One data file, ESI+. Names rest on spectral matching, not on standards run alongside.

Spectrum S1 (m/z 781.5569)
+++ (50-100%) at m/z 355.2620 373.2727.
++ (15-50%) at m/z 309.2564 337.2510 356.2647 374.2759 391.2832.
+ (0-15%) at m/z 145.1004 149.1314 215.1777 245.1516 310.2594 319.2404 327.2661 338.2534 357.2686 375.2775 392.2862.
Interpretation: Ion formula C48H77O8+; adduct and structure open. Class: Steroids and steroid derivatives. RT 471 s.
Peak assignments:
- 391.2832 = C24H39O4+
- 373.2727 = C24H37O3+
- 355.2620 = C24H35O2+
- 337.2510 = C24H33O+
- 309.2564 = C23H33+

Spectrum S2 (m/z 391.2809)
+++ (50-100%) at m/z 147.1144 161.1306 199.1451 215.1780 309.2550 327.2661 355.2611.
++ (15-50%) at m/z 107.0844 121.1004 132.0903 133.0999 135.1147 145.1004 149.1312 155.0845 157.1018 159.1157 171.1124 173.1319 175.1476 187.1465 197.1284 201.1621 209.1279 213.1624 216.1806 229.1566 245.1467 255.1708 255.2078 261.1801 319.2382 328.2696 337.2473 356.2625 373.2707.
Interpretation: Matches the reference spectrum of 12-Ketolithocholic acid. Formula C24H38O4, ion [M+H]+, structure CC(CCC(=O)O)C1CCC2C3CCC4CC(O)CCC4(C)C3CC(=O)C12C. Class: Lipids and lipid-like molecules / Steroids and steroid derivatives. RT 466 s.
Peak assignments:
- 373.2707 = C24H37O3+ (H2O lost)
- 355.2611 = C24H35O2+ (2 H2O lost)
- 327.2661 = C23H35O+ (CH2O2 + H2O lost)
- 319.2382 = C24H31+ (H8O4 lost)
- 309.2550 = C23H33+ (CH6O4 lost)
- 229.1566 = C16H21O+
- 215.1780 = C16H23+
- 213.1624 = C16H21+
- 201.1621 = C15H21+
- 187.1465 = C14H19+
- 175.1476 = C13H19+
- 173.1319 = C13H17+
- 161.1306 = C12H17+
- 159.1157 = C12H15+
- 149.1312 = C11H17+
- 145.1004 = C11H13+
- 135.1147 = C10H15+
- 133.0999 = C10H13+
- 121.1004 = C9H13+
- 107.0844 = C8H11+

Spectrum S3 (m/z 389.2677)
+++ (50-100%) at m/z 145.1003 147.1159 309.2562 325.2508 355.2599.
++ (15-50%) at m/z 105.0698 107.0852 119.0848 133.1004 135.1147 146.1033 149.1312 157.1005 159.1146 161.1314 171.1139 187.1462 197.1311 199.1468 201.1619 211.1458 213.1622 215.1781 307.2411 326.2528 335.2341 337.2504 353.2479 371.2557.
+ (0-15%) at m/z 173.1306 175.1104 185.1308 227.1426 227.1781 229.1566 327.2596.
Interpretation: Ion formula C24H37O4+; adduct and structure open. Class: Steroids and steroid derivatives. RT 482 s.
Peak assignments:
- 371.2557 = C24H35O3+ (H2O lost)
- 353.2479 = C24H33O2+ (2 H2O lost)
- 335.2341 = C24H31O+ (3 H2O lost)
- 325.2508 = C23H33O+ (CH2O2 + H2O lost)
- 309.2562 = C23H33+ (CH4O4 lost)
- 307.2411 = C23H31+ (CH6O4 lost)
- 229.1566 = C16H21O+
- 227.1781 = C17H23+
- 227.1426 = C16H19O+
- 215.1781 = C16H23+
- 213.1622 = C16H21+
- 211.1458 = C16H19+
- 201.1619 = C15H21+
- 199.1468 = C15H19+
- 197.1311 = C15H17+
- 187.1462 = C14H19+
- 185.1308 = C14H17+
- 175.1104 = C12H15O+
- 173.1306 = C13H17+
- 161.1314 = C12H17+
- 159.1146 = C12H15+
- 157.1005 = C12H13+
- 149.1312 = C11H17+
- 147.1159 = C11H15+
- 145.1003 = C11H13+
- 135.1147 = C10H15+
- 133.1004 = C10H13+
- 119.0848 = C9H11+
- 107.0852 = C8H11+
- 105.0698 = C8H9+

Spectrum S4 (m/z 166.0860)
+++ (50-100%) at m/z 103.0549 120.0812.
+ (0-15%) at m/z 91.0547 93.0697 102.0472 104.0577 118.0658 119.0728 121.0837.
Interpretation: C9H11NO2, seen as [M+H]+. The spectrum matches Phenylalanine, NC(Cc1ccccc1)C(=O)O (MSI level 2). (Carboxylic acids and derivatives). RT 34 s.
Peak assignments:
- 120.0812 = C8H10N+ phenylalanine immonium
- 118.0658 = C8H8N+ (CH4O2 lost)
- 103.0549 = C8H7+ (CH5NO2 lost)
- 93.0697 = C7H9+ (*Cc1ccccc1)
- 91.0547 = C7H7+ benzyl/tropylium

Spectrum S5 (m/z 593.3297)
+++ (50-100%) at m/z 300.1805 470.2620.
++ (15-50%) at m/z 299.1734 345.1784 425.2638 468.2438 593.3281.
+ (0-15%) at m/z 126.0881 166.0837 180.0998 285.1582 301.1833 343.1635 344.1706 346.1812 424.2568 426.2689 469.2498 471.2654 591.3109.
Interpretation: Ion C33H45N4O6+, likely [M+H]+ of C33H44N4O6; structure open. Class: Tetrapyrroles and derivatives. RT 345 s.
Peak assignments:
- 593.3281 = C33H45N4O6+ (precursor)
- 470.2620 = C26H36N3O5+
- 468.2438 = C26H34N3O5+
- 424.2568 = C25H34N3O3+
- 345.1784 = C19H25N2O4+
- 300.1805 = C15H26NO5+
- 299.1734 = C18H23N2O2+
- 285.1582 = C17H21N2O2+
- 180.0998 = C10H14NO2+
Structure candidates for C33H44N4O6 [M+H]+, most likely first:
- Urobilinogen, CCC1=C(C)C(Cc2[nH]c(Cc3[nH]c(CC4NC(=O)C(C)=C4CC)c(C)c3CCC(=O)O)c(CCC(=O)O)c2C)NC1=O: 0.49
- CCC=C(C)C(Cc1[nH]c(C=C2N=C(CC3NC(=O)C(C)=C3CC)C(C)=C2CCC(=O)O)c(CCC(=O)O)c1C)NC=O: 0.04
- not listed: 0.47

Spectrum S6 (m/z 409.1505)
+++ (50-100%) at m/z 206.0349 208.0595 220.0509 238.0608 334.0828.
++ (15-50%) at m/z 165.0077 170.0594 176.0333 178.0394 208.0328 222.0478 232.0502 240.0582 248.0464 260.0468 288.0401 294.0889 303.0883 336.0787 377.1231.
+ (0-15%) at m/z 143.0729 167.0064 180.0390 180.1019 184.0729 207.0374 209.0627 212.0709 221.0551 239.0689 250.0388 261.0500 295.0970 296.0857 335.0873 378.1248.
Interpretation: Level 3: C20H25ClN2O5 | [M+H]+ | amlodipine or isomer | CCOC(=O)C1=C(COCCN)NC(C)=C(C(=O)OC)C1c1ccccc1Cl The spectrum does not separate it from CCOC(O)=C1C(COCCN)=NC(C)=C(C(=O)OC)C1c1ccccc1Cl. Compound class: Pyridines and derivatives. RT 360 s.
Peak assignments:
- 377.1231 = C19H22ClN2O4+ (CH4O lost)
- 334.0828 = C17H17ClNO4+ (C3H9NO lost)
- 303.0883 = C16H16ClN2O2+
- 295.0970 = C18H16ClN2+
- 294.0889 = C15H17ClNO3+
- 260.0468 = C14H11ClNO2+
- 248.0464 = C13H11ClNO2+
- 238.0608 = C12H13ClNO2+
- 232.0502 = C13H11ClNO+
- 220.0509 = C12H11ClNO+
- 208.0595 = C10H10NO4+
- 206.0349 = C11H9ClNO+
- 184.0729 = C6H15ClNO3+
- 178.0394 = C10H9ClN+
- 176.0333 = C9H6NO3+
- 170.0594 = C11H8NO+

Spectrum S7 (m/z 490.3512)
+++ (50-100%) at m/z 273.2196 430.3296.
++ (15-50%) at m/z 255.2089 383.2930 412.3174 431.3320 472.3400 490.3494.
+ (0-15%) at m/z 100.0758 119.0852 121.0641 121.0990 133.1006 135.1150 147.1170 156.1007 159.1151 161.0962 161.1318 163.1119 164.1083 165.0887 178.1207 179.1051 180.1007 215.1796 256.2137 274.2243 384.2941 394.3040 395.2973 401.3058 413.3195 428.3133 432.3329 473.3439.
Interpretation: Ion C29H48NO5+, likely [M+H]+ of C29H47NO5; structure open. Class: Steroids and steroid derivatives. RT 405 s.
Peak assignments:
- 490.3494 = C29H48NO5+ (precursor)
- 472.3400 = C29H46NO4+ (H2O lost)
- 430.3296 = C27H44NO3+ (C2H4O2 lost)
- 428.3133 = C27H42NO3+ (C2H6O2 lost)
- 412.3174 = C27H42NO2+ (C2H6O3 lost)
- 383.2930 = C26H39O2+
- 273.2196 = C19H29O+
- 255.2089 = C19H27+
- 215.1796 = C16H23+
- 178.1207 = C11H16NO+
- 165.0887 = C10H13O2+
- 161.1318 = C12H17+
- 161.0962 = C11H13O+
- 159.1151 = C12H15+
- 147.1170 = C11H15+
- 121.0641 = C8H9O+
- 119.0852 = C9H11+
- 100.0758 = C5H10NO+
Structure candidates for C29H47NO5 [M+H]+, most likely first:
- CC(=O)OC1CC(CO)CNC12OC1CC3C4CCC5CC(O)CCC5(C)C4CCC3(C)C1C2C (in silico): 0.15
- CC(=O)OC1CCC2(C)C(CCC3C2CCC2(C)C3CC3OC4(NCC(CO)CC4O)C(C)C32)C1 (in silico): 0.03
- not listed: 0.82

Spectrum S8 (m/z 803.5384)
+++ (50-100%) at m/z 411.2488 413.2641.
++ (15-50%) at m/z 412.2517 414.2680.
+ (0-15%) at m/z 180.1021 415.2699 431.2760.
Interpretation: Ion formula C48H76NaO8+; adduct and structure open. Class: Steroids and steroid derivatives. RT 478 s.

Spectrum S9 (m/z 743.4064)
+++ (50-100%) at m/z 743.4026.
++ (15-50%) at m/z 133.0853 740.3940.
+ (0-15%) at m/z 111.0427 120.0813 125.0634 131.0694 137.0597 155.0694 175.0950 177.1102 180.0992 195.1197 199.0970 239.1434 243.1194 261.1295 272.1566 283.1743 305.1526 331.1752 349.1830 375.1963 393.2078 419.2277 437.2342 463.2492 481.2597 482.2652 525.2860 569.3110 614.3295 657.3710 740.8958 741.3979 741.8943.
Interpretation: No confident match or formula. RT 308 s.

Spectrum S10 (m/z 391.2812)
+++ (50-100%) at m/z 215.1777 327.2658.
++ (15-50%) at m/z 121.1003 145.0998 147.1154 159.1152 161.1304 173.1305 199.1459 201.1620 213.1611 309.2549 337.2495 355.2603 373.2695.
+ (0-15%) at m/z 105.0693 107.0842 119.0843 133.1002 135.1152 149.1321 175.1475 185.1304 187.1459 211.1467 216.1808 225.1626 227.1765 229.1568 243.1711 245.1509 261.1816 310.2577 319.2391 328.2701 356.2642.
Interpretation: 12-Ketolithocholic acid, C24H38O4, [M+H]+, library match (level 2). SMILES C1(=O)CC2C(CCC3CC(O)CCC32C)C2CCC(C(C)CCC(=O)O)C12C. Belongs to Lipids and lipid-like molecules > Steroids and steroid derivatives. RT 444 s.
Peak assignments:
- 373.2695 = C24H37O3+ (H2O lost)
- 355.2603 = C24H35O2+ (2 H2O lost)
- 337.2495 = C24H33O+ (3 H2O lost)
- 327.2658 = C23H35O+ (CH2O2 + H2O lost)
- 319.2391 = C24H31+ (H8O4 lost)
- 309.2549 = C23H33+ (CH6O4 lost)
- 261.1816 = C17H25O2+
- 245.1509 = C16H21O2+
- 229.1568 = C16H21O+
- 227.1765 = C17H23+
- 215.1777 = C16H23+
- 213.1611 = C16H21+
- 211.1467 = C16H19+
- 201.1620 = C15H21+
- 199.1459 = C15H19+
- 187.1459 = C14H19+
- 185.1304 = C14H17+
- 175.1475 = C13H19+
- 173.1305 = C13H17+
- 161.1304 = C12H17+
- 159.1152 = C12H15+
- 149.1321 = C11H17+
- 147.1154 = C11H15+
- 145.0998 = C11H13+
- 135.1152 = C10H15+
- 133.1002 = C10H13+
- 121.1003 = C9H13+
- 119.0843 = C9H11+
- 107.0842 = C8H11+
- 105.0693 = C8H9+

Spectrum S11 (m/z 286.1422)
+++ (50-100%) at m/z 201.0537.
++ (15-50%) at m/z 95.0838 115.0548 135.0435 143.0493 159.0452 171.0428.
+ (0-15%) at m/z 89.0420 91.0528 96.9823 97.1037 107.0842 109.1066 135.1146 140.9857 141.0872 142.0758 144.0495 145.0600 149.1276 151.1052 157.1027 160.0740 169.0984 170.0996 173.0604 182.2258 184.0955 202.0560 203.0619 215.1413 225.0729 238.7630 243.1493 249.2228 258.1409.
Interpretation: Ion formula C17H20NO3+; adduct and structure open. Class: Benzodioxoles. RT 488 s.
Peak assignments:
- 215.1413 = C15H19O+ (C2HNO2 lost)
- 201.0537 = C12H9O3+ (C5H11N lost)
- 184.0955 = C9H14NO3+
- 171.0428 = C11H7O2+
- 160.0740 = C10H10NO+
- 143.0493 = C10H7O+
- 135.1146 = C10H15+
- 135.0435 = C8H7O2+
- 115.0548 = C9H7+
- 107.0842 = C8H11+
- 95.0838 = C7H11+
- 91.0528 = C7H7+

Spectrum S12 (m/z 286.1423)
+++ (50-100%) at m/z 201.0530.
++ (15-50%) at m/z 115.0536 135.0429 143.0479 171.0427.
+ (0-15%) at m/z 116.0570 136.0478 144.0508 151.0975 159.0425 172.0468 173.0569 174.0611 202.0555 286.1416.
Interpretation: [M+H]+ of Piperine (C17H19NO3); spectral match. C(C=CC(=O)N1CCCCC1)=Cc1ccc2c(c1)OCO2. (Alkaloids and derivatives). RT 456 s.
Peak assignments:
- 286.1416 = C17H20NO3+ (precursor)
- 201.0530 = C12H9O3+ (*C(=O)C=CC=Cc1ccc2c(c1)OCO2)
- 171.0427 = C11H7O2+
- 159.0425 = C10H7O2+
- 143.0479 = C10H7O+
- 135.0429 = C8H7O2+
- 115.0536 = C9H7+

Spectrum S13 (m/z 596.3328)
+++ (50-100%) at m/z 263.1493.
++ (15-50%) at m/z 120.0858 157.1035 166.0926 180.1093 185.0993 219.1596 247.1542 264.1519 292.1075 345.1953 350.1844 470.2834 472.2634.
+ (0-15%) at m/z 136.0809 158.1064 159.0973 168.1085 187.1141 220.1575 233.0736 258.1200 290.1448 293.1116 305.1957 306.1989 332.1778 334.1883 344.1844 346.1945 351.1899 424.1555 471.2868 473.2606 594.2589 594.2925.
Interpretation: No confident match or formula. RT 279 s.

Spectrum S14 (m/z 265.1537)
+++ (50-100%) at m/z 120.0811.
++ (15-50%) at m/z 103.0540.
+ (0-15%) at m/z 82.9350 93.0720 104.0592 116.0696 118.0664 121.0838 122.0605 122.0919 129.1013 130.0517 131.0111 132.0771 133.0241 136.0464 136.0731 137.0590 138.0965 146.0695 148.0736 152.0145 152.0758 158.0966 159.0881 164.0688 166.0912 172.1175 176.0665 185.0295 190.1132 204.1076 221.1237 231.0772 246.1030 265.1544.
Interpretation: Ion C14H21N2O3+, likely [M+H]+ of C14H20N2O3; structure open. Class: Carboxylic acids and derivatives. RT 87 s.
Peak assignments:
- 265.1544 = C14H21N2O3+ (precursor)
- 148.0736 = C9H10NO+
- 120.0811 = C8H10N+
- 103.0540 = C8H7+

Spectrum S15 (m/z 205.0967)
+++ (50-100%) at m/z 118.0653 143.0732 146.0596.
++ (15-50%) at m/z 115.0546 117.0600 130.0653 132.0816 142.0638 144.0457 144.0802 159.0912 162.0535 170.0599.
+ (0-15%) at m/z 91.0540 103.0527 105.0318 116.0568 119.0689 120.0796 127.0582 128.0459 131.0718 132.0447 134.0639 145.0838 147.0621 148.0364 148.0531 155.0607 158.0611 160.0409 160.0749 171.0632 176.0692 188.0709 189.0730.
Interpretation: Formula C11H12N2O2, ion [M+H]+. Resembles Tryptophan (NC(Cc1c[nH]c2ccccc12)C(=O)O) but not peak for peak; possibly an isomer. Compound class: Indoles and derivatives. RT 54 s.
Peak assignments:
- 188.0709 = C11H10NO2+ (NH3 lost)
- 170.0599 = C11H8NO+ (H2O + NH3 lost)
- 159.0912 = C10H11N2+ (CH2O2 lost)
- 146.0596 = C9H8NO+ (C2H5NO lost)
- 144.0802 = C10H10N+ (CH3NO2 lost)
- 142.0638 = C10H8N+ (CH5NO2 lost)
- 130.0653 = C9H8N+ (C2H5NO2 lost)
- 118.0653 = C8H8N+ (C3H5NO2 lost)
- 115.0546 = C9H7+ (C2H6N2O2 lost)
- 91.0540 = C7H7+

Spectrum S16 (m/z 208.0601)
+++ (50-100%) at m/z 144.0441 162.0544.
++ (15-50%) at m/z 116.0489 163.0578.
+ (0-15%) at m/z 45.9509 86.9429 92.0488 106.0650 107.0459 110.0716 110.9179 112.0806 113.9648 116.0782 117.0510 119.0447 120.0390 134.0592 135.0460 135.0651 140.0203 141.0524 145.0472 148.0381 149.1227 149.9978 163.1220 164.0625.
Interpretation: Ion C10H10NO4+, likely [M+H]+ of C10H9NO4; structure open. Class: Indoles and derivatives. RT 121 s.
Peak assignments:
- 162.0544 = C9H8NO2+ (CH2O2 lost)
- 148.0381 = C8H6NO2+ (C2H4O2 lost)
- 144.0441 = C9H6NO+ (CH2O2 + H2O lost)
- 134.0592 = C8H8NO+ (C2H2O3 lost)
- 116.0489 = C8H6N+ (C2H4O4 lost)
Structure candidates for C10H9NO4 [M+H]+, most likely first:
- 2-(7-hydroxy-2-oxo-1,3-dihydroindol-3-yl)acetic acid, O=C(O)CC1C(=O)Nc2c(O)cccc21: 0.14
- 2-(6-hydroxy-2-oxo-1,3-dihydroindol-3-yl)acetic acid, O=C(O)CC1C(=O)Nc2cc(O)ccc21: 0.05
- 2-(5-hydroxy-2-oxo-1,3-dihydroindol-3-yl)acetic acid, O=C(O)CC1C(=O)Nc2ccc(O)cc21 (in silico): 0.03
- not listed: 0.78

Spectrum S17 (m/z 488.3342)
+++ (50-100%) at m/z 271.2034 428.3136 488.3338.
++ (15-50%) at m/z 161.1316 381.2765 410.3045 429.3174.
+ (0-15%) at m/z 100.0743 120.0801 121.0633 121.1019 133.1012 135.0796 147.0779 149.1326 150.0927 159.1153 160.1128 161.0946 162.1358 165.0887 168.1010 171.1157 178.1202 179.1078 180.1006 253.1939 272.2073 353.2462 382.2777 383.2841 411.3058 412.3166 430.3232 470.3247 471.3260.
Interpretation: Ion C29H46NO5+, likely [M+H]+ of C29H45NO5; structure open. Class: Steroids and steroid derivatives. RT 389 s.
Peak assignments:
- 488.3338 = C29H46NO5+ (precursor)
- 470.3247 = C29H44NO4+ (H2O lost)
- 428.3136 = C27H42NO3+ (C2H4O2 lost)
- 412.3166 = C27H42NO2+ (C2H4O3 lost)
- 410.3045 = C27H40NO2+ (C2H6O3 lost)
- 381.2765 = C26H37O2+
- 353.2462 = C24H33O2+
- 271.2034 = C19H27O+
- 253.1939 = C19H25+
- 180.1006 = C10H14NO2+
- 165.0887 = C10H13O2+
- 161.1316 = C12H17+
- 161.0946 = C11H13O+
- 149.1326 = C11H17+
- 135.0796 = C9H11O+
- 133.1012 = C10H13+
- 121.0633 = C8H9O+
- 100.0743 = C5H10NO+

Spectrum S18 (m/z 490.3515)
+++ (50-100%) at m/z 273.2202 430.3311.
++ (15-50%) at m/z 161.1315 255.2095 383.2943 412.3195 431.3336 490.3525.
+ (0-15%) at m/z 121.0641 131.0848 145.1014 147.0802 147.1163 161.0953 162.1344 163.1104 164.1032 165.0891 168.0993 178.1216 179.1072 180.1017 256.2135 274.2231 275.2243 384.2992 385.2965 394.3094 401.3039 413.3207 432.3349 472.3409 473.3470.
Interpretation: Ion formula C29H48NO5+; adduct and structure open. Class: Steroids and steroid derivatives. RT 368 s.
Peak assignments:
- 490.3525 = C29H48NO5+ (precursor)
- 472.3409 = C29H46NO4+ (H2O lost)
- 430.3311 = C27H44NO3+ (C2H4O2 lost)
- 412.3195 = C27H42NO2+ (C2H6O3 lost)
- 401.3039 = C26H41O3+ (C3H7NO2 lost)
- 383.2943 = C26H39O2+
- 273.2202 = C19H29O+
- 255.2095 = C19H27+
- 178.1216 = C11H16NO+
- 165.0891 = C10H13O2+
- 161.1315 = C12H17+
- 161.0953 = C11H13O+
- 121.0641 = C8H9O+

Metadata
Sample origin: Homo sapiens
MS platform: maXis
Study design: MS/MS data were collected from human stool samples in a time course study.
Material: stool
Method: maXis instrument, MS/MS
Dataset: Human Stool Study from Human Stool
